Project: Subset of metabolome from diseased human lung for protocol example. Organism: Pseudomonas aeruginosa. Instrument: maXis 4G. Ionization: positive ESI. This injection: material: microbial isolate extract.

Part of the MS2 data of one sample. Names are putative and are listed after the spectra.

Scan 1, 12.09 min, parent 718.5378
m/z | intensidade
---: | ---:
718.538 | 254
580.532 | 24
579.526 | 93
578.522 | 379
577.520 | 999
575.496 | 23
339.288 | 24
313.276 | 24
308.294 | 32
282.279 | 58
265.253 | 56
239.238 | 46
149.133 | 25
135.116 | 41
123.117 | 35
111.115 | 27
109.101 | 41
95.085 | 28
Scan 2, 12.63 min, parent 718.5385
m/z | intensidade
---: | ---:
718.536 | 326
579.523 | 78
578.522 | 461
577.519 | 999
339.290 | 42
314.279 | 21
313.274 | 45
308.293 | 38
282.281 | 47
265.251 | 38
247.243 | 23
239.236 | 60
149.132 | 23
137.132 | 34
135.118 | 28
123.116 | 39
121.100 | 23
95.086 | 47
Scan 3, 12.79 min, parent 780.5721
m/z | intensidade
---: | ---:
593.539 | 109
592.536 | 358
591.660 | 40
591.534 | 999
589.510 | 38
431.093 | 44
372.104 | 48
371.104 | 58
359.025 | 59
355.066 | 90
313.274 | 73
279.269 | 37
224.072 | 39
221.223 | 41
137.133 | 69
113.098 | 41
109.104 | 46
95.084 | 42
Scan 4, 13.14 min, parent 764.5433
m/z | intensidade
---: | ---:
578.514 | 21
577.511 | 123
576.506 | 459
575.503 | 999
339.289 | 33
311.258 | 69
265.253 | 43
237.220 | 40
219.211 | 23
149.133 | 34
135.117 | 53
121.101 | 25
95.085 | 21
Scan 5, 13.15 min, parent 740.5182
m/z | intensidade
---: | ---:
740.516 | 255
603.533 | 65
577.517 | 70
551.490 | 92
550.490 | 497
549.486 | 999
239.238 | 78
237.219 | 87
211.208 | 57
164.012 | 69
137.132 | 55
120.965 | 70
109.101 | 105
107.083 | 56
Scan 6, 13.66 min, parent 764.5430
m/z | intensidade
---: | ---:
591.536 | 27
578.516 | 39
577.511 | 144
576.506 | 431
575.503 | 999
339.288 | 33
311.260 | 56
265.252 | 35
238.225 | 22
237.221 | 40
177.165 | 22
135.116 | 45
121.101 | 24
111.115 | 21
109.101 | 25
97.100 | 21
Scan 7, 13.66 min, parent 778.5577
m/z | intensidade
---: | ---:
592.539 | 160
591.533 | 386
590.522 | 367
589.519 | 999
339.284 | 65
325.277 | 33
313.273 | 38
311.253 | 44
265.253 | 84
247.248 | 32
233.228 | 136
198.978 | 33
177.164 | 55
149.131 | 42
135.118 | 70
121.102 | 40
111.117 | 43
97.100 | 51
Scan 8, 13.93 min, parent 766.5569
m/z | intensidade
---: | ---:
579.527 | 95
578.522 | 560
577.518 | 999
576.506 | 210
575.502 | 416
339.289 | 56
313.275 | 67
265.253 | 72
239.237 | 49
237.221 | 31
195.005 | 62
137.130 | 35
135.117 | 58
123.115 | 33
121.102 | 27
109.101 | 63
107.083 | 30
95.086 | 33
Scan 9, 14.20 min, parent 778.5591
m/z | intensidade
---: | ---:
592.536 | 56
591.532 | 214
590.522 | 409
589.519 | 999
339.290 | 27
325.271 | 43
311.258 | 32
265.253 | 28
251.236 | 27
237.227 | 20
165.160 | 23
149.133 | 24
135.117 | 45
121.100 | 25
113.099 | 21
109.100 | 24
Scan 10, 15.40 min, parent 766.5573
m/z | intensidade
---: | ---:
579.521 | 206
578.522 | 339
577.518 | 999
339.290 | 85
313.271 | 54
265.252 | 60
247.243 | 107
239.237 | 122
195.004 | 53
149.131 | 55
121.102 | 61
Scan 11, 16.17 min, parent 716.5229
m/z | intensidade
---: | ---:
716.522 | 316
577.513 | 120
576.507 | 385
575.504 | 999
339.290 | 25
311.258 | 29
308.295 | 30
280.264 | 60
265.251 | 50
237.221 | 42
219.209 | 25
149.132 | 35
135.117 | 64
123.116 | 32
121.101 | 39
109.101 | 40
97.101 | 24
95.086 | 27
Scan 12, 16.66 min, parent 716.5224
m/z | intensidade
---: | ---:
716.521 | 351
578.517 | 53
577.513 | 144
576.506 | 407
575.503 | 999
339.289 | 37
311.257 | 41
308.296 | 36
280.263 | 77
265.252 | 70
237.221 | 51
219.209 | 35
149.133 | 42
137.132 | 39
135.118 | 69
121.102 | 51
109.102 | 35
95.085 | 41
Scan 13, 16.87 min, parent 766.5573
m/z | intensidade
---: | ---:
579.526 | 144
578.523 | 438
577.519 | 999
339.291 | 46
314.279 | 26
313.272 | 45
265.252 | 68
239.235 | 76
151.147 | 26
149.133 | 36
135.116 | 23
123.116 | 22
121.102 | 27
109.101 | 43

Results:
1 (718.5378): Lipid: PE 34:1 (C39H76NO8P, [M+H]+).
Assigned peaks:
- m/z 109.101 C8H13+
- m/z 135.116 C10H15+
- m/z 239.238 C16H31O+
- m/z 265.253 C18H33O+
- m/z 282.279 C18H36NO+
- m/z 577.520 C37H69O4+
- m/z 718.538 precursor
2 (718.5385): Level 3: PE 34:1 | C39H76NO8P | [M+H]+.
Assigned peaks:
- m/z 95.086 C7H11+
- m/z 239.236 C16H31O+
- m/z 282.281 C18H36NO+
- m/z 313.274 C19H37O3+
- m/z 339.290 C21H39O3+
- m/z 577.519 C37H69O4+
- m/z 718.536 precursor
3 (780.5721): Fragments are those of a phosphatidylglycerol (or its isomer BMP). Mass fits PG 35:1, C41H79O10P, as [M+NH4]+.
Assigned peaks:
- m/z 137.133 C10H17+
- m/z 313.274 C19H37O3+
- m/z 591.534 C38H71O4+
4 (764.5433): phosphatidylglycerol (or its isomer BMP); PG 34:2; C40H75O10P; [M+NH4]+.
Assigned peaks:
- m/z 135.117 C10H15+
- m/z 265.253 C18H33O+
- m/z 311.258 C19H35O3+
- m/z 575.503 C37H67O4+
5 (740.5182): [M+Na]+ of PE 34:1, C39H76NO8P. This ion alone may not settle the call.
Assigned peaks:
- m/z 109.101 C8H13+
- m/z 137.132 C10H17+
- m/z 237.219 C14H30NaO+
- m/z 239.238 C16H31O+
- m/z 603.533 C37H72NaO4+
- m/z 740.516 precursor
6 (764.5430): PG 34:2, C40H75O10P, [M+NH4]+; phosphatidylglycerol (or its isomer BMP) by its class-specific fragments.
Assigned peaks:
- m/z 135.116 C10H15+
- m/z 237.221 C16H29O+
- m/z 311.260 C19H35O3+
- m/z 575.503 C37H67O4+
7 (778.5577): PG 35:2, C41H77O10P, [M+NH4]+; phosphatidylglycerol (or its isomer BMP) by its class-specific fragments.
Assigned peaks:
- m/z 97.100 C7H13+
- m/z 111.117 C8H15+
- m/z 135.118 C10H15+
- m/z 177.164 C13H21+
- m/z 233.228 C17H29+
- m/z 265.253 C18H33O+
- m/z 589.519 C38H69O4+
- m/z 591.533 C38H71O4+
8 (766.5569): phosphatidylglycerol (or its isomer BMP); PG 34:1; C40H77O10P; [M+NH4]+.
Assigned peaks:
- m/z 109.101 C8H13+
- m/z 135.117 C10H15+
- m/z 195.005 C5H8O6P+
- m/z 239.237 C16H31O+
- m/z 265.253 C18H33O+
- m/z 313.275 C19H37O3+
- m/z 339.289 C21H39O3+
- m/z 575.502 C37H67O4+
- m/z 577.518 C37H69O4+
9 (778.5591): [M+NH4]+ of PG 35:2, C41H77O10P (rule-based lipid annotation).
Assigned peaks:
- m/z 135.117 C10H15+
- m/z 589.519 C38H69O4+
- m/z 591.532 C38H71O4+
10 (766.5573): Ion formula C40H81NO10P+; adduct and structure open. Class: Glycerophospholipids.
Assigned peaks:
- m/z 121.102 C9H13+
- m/z 195.004 C5H8O6P+
- m/z 239.237 C16H31O+
- m/z 247.243 C18H31+
- m/z 265.252 C18H33O+
- m/z 339.290 C21H39O3+
- m/z 577.518 C37H69O4+
11 (716.5229): PE 34:2, C39H74NO8P, [M+H]+; phosphatidylethanolamine by its class-specific fragments.
Assigned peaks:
- m/z 109.101 C8H13+
- m/z 135.117 C10H15+
- m/z 237.221 C16H29O+
- m/z 280.264 C18H34NO+
- m/z 575.504 C37H67O4+
- m/z 716.522 precursor
12 (716.5224): Lipid: PE 34:2 (C39H74NO8P, [M+H]+).
Assigned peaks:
- m/z 95.085 C7H11+
- m/z 121.102 C9H13+
- m/z 135.118 C10H15+
- m/z 149.133 C11H17+
- m/z 237.221 C16H29O+
- m/z 265.252 C18H33O+
- m/z 280.263 C18H34NO+
- m/z 311.257 C19H35O3+
- m/z 575.503 C37H67O4+
- m/z 716.521 precursor
13 (766.5573): [M+NH4]+ of PG 34:1, C40H77O10P (rule-based lipid annotation).
Assigned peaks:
- m/z 109.101 C8H13+
- m/z 265.252 C18H33O+
- m/z 313.272 C19H37O3+
- m/z 339.291 C21H39O3+
- m/z 577.519 C37H69O4+
